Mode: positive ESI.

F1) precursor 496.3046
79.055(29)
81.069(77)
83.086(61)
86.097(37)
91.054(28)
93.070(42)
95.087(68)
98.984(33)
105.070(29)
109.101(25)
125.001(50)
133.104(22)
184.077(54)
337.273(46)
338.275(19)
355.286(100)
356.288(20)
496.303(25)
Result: Composition C23H47NO8P+; not identified further. Another ion of the same compound would help confirm this. RT = 2.7 min

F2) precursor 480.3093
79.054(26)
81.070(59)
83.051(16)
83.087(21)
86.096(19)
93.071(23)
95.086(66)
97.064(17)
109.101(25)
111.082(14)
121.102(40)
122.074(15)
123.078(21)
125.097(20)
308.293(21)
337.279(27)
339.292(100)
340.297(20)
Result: Fragments: 339.292 C21H39O3+, 95.086 C7H11+, 81.070 C6H9+. LPE 18:1, C23H46NO7P, [M+H]+; lysophosphatidylethanolamine by its class-specific fragments. RT = 2.7 min

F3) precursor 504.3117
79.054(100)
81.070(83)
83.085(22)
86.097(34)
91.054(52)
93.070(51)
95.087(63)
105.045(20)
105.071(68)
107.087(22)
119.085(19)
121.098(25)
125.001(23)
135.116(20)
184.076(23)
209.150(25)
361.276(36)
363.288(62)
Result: Fragments: 363.288 C23H39O3+, 105.071 C8H9+, 95.087 C7H11+, 91.054 C7H7+, 81.070 C6H9+, 79.054 C6H7+. Composition C25H47NO7P+; not identified further. RT = 2.8 min

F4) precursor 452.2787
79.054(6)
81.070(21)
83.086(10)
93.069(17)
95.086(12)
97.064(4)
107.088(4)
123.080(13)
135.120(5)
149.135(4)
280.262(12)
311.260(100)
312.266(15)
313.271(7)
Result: Main product ions: 311.260 C19H35O3+, 123.080 C8H11O+, 93.069 C7H9+, 81.070 C6H9+. Level 3: LPE 16:1 | C21H42NO7P | [M+H]+. RT = 2.8 min

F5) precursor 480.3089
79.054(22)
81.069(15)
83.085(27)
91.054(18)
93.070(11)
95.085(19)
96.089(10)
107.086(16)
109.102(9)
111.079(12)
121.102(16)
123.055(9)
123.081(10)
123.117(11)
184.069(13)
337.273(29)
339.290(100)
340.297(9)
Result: Main product ions: 339.290 C21H39O3+, 337.273 C21H37O3+. Composition C23H47NO7P+; not identified further. RT = 2.8 min

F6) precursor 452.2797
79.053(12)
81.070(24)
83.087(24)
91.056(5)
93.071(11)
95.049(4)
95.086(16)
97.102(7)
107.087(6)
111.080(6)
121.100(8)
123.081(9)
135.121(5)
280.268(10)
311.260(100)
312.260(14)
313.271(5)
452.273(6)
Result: Fragment formulas: 311.260 C19H35O3+, 83.087 C6H11+, 81.070 C6H9+. lysophosphatidylethanolamine; LPE 16:1; C21H42NO7P; [M+H]+. RT = 2.8 min

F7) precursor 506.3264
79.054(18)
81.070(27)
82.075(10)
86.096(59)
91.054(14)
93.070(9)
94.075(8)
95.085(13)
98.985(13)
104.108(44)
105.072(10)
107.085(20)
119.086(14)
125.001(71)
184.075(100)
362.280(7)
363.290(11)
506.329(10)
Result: Peaks explained: 119.086 C9H11+, 107.085 C8H11+, 104.108 C5H14NO+, 86.096 C5H12N+, 81.070 C6H9+, 79.054 C6H7+. Composition C25H49NO7P+; not identified further. RT = 2.8 min

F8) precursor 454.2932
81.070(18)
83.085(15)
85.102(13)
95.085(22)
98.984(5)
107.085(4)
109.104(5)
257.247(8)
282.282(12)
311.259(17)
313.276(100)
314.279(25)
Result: Peaks explained: 313.276 C19H37O3+, 311.259 C19H35O3+, 95.085 C7H11+, 81.070 C6H9+. Lipid: LPE 16:0 (C21H44NO7P, [M+H]+). RT = 2.9 min

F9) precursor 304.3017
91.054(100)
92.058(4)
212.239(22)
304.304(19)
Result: Peaks explained: 212.239 C14H30N+, 91.054 C7H7+. Benzododecinium, CCCCCCCCCCCC[N+](C)(C)Cc1ccccc1 or a close isomer (C21H38N, [M]+). RT = 3.0 min.
Ranked candidates for C21H38N [M]+: Benzododecinium, CCCCCCCCCCCC[N+](C)(C)Cc1ccccc1 96%; not listed 4%

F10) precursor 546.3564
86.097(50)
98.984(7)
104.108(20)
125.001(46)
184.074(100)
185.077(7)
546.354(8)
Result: Fragments: 104.108 C5H14NO+, 98.984 H4O4P+, 86.097 C5H12N+. Level 3: LPC 20:3 | C28H52NO7P | [M+H]+. RT = 3.0 min

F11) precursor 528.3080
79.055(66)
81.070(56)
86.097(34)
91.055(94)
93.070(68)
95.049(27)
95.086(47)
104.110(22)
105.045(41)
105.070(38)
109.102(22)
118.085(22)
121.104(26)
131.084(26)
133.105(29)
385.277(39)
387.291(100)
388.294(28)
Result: Peaks explained: 387.291 C25H39O3+, 93.070 C7H9+, 91.055 C7H7+. Composition C27H47NO7P+; not identified further. Likely class: Glycerophospholipids. RT = 3.0 min

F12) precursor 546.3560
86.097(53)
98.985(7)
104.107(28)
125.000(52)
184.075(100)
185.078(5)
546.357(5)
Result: Fragments: 104.107 C5H14NO+, 98.985 H4O4P+, 86.097 C5H12N+. [M+H]+ of LPC 20:3, C28H52NO7P (rule-based lipid annotation). RT = 3.0 min

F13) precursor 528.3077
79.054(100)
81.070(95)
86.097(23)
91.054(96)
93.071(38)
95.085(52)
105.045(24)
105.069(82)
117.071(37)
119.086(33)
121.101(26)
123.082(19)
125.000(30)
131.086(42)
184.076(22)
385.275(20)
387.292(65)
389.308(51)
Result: Main product ions: 105.069 C8H9+, 91.054 C7H7+, 81.070 C6H9+, 79.054 C6H7+. Composition C27H47NO7P+; not identified further. RT = 3.0 min

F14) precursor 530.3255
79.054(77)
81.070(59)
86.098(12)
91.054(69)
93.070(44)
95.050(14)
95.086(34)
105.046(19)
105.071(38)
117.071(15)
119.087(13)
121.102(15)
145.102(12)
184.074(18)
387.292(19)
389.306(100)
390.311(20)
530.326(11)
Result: Fragments: 389.306 C25H41O3+, 91.054 C7H7+, 79.054 C6H7+. Composition C27H49NO7P+; not identified further. Likely class: Glycerophospholipids. RT = 3.0 min

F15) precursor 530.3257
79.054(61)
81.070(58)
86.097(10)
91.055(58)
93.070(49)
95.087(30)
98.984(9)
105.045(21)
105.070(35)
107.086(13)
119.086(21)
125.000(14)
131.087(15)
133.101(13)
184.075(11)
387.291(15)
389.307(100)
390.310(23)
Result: Peaks explained: 389.307 C25H41O3+, 91.055 C7H7+, 81.070 C6H9+, 79.054 C6H7+. Composition C27H49NO7P+; not identified further. RT = 3.0 min

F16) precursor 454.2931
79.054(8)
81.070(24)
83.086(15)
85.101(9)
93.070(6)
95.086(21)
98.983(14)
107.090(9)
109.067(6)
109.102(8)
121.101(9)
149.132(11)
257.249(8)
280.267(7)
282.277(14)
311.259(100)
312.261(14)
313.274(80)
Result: Fragment formulas: 313.274 C19H37O3+, 311.259 C19H35O3+, 81.070 C6H9+. [M+H]+ of LPE 16:0, C21H44NO7P (rule-based lipid annotation). RT = 3.0 min

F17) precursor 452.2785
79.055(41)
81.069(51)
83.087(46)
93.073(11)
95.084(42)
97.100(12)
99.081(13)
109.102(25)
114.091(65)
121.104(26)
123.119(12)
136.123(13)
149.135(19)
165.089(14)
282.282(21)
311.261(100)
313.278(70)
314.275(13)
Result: Fragments: 311.261 C19H35O3+, 114.091 C6H12NO+, 83.087 C6H11+, 81.069 C6H9+. Composition C21H43NO7P+; not identified further. RT = 3.1 min

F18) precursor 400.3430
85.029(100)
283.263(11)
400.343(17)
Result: Peaks explained: 283.263 C18H35O2+, 85.029 C4H5O2+. Composition C23H46NO4+; not identified further. RT = 3.2 min

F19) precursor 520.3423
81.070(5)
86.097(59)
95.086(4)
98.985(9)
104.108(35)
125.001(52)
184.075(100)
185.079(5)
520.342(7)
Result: Peaks explained: 104.108 C5H14NO+, 86.097 C5H12N+. Fragments are those of a lysophosphatidylcholine. Mass fits LPC 18:2, C26H50NO7P, as [M+H]+. RT = 3.2 min

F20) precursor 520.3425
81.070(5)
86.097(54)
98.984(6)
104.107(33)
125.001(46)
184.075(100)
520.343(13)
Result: Peaks explained: 104.107 C5H14NO+, 86.097 C5H12N+. Lipid: LPC 18:2 (C26H50NO7P, [M+H]+). RT = 3.2 min

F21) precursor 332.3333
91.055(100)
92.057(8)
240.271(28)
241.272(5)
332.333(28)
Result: Assigned ions: 240.271 C16H34N+, 91.055 C7H7+. Benzyl-dimethyl-tetradecylammonium, CCCCCCCCCCCCCC[N+](C)(C)Cc1ccccc1 or a close isomer (C23H42N, [M]+). RT = 3.2 min.
Ranked candidates for C23H42N [M]+: Benzyl-dimethyl-tetradecylammonium, CCCCCCCCCCCCCC[N+](C)(C)Cc1ccccc1 92%; not listed 8%

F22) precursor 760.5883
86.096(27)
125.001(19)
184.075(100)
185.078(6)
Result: Lipid: PC 34:1 (C42H82NO8P, [M+H]+). RT = 3.2 min

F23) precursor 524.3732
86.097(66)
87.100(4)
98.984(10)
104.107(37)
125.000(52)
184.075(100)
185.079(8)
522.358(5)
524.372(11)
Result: Fragments: 104.107 C5H14NO+, 98.984 H4O4P+, 86.097 C5H12N+. Lipid: LPC 18:0 (C26H54NO7P, [M+H]+). RT = 3.2 min

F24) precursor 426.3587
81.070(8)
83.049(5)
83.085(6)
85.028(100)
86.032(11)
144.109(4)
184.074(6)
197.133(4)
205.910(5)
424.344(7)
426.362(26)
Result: Peaks explained: 197.133 C15H17+, 85.028 C4H5O2+, 83.085 C6H11+, 83.049 C5H7O+, 81.070 C6H9+. Composition C25H48NO4+; not identified further. RT = 3.3 min

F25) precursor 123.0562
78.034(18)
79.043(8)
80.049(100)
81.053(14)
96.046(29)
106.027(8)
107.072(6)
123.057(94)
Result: Fragments: 96.046 C5H6NO+, 80.049 C5H6N+, 78.034 C5H4N+. Best structure, with high confidence: Nicotinamide, NC(=O)c1cccnc1 (C6H6N2O, [M+H]+). RT = 3.3 min.
Ranked candidates for C6H6N2O [M+H]+: Nicotinamide, NC(=O)c1cccnc1 90%; not listed 10%

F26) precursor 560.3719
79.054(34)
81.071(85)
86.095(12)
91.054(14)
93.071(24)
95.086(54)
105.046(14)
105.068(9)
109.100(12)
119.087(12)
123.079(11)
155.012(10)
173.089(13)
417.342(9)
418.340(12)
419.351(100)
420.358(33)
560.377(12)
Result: [M+H]+ of LPE 24:3, C29H54NO7P (rule-based lipid annotation). Double-bond position and branching are not determined. RT = 3.4 min

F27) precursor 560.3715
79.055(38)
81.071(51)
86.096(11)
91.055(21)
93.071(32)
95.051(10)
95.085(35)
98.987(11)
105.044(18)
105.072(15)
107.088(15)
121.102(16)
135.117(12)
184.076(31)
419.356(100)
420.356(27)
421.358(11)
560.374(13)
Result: Peaks explained: 419.356 C27H47O3+, 81.071 C6H9+, 79.055 C6H7+. Composition C29H55NO7P+; not identified further. RT = 3.4 min

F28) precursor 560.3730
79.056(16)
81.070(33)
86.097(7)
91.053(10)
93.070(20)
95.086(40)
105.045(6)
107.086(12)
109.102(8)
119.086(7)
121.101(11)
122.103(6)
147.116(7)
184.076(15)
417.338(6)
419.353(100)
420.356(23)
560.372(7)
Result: Fragment formulas: 419.353 C27H47O3+, 95.086 C7H11+. Composition C29H55NO7P+; not identified further. RT = 3.4 min

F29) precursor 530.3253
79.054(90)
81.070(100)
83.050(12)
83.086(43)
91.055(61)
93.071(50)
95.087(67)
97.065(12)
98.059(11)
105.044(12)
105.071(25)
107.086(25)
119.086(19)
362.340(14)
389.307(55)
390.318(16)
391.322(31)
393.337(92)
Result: Peaks explained: 393.337 C25H45O3+, 81.070 C6H9+, 79.054 C6H7+. lysophosphatidylethanolamine; LPE 22:4; C27H48NO7P; [M+H]+. RT = 3.4 min

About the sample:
The study covers: Mus musculus, Trypanosoma cruzi
Acquired on: maXis
Preparation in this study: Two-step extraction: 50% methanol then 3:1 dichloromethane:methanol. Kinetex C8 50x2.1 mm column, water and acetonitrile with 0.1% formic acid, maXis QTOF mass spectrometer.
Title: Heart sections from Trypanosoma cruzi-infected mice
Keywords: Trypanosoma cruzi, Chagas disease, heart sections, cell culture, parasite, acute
